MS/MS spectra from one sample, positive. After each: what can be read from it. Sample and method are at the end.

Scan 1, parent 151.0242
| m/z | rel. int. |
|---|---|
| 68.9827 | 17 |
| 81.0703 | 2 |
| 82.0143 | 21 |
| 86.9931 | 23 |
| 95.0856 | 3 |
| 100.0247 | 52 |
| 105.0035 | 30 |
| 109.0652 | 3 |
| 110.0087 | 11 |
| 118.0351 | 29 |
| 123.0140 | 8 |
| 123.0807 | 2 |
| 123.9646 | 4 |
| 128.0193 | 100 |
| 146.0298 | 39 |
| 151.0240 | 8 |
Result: No annotation. Retention time: 48 s.

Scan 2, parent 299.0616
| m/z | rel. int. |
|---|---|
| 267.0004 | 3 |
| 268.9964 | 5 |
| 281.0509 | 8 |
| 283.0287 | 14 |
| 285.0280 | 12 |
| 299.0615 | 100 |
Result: No confident match or formula. Retention time: 36 s.

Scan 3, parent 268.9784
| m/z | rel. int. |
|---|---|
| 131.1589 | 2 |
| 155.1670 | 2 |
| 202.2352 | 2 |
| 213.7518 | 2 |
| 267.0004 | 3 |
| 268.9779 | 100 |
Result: Not annotated. Retention time: 24 s.

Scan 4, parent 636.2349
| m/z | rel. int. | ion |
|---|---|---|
| 60.0451 | 5 | C2H6NO+ |
| 61.0291 | 4 |  |
| 69.0340 | 3 |  |
| 72.0450 | 6 | C3H6NO+ |
| 73.0290 | 17 | C3H5O2+ |
| 84.0450 | 4 |  |
| 85.0289 | 7 | C4H5O2+ |
| 91.0396 | 4 |  |
| 97.0289 | 7 | C5H5O2+ |
| 115.0391 | 5 | C5H7O3+ |
| 126.0555 | 4 | C6H8NO2+ |
| 127.0392 | 4 |  |
| 133.0495 | 3 |  |
| 144.0655 | 10 | C6H10NO3+ |
| 145.0495 | 3 |  |
| 162.0761 | 100 | C6H12NO4+ |
| 324.1284 | 8 |  |
| 456.1712 | 3 |  |
Result: Ion C23H42NO19+, likely [M+H]+ of C23H41NO19; structure open. Likely class: Organooxygen compounds. (p = 0.98). Retention time: 49 s.

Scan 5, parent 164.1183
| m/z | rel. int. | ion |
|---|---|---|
| 54.0344 | 2 | C3H4N+ |
| 55.0549 | 4 | C4H7+ |
| 73.0474 | 3 |  |
| 74.0509 | 2 |  |
| 82.0657 | 19 | C5H8N+ loss of C4H6N2 |
| 91.0577 | 3 |  |
| 106.0745 | 2 |  |
| 116.0532 | 2 |  |
| 119.0870 | 1 |  |
| 123.0918 | 45 | C7H11N2+ loss of C2H3N |
| 129.8732 | 2 |  |
| 158.0492 | 1 |  |
| 164.1182 | 100 | C9H14N3+ precursor |
Result: The ion is C9H14N3+. (p = 1.00). Retention time: 16 s.

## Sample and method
Sample origin: Tolypothrix tenuis SAG 94.79
Acquired on: Q Exactive HF
Study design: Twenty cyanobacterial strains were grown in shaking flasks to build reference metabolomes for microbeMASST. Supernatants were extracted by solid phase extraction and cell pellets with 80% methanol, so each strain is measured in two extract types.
Extract: solid phase extraction
Material: culture supernatant
Setting: shaking flask culture
Title: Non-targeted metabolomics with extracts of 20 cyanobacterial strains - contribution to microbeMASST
Keywords: Cyanobacteria, Non-targeted metabolomics
Accession: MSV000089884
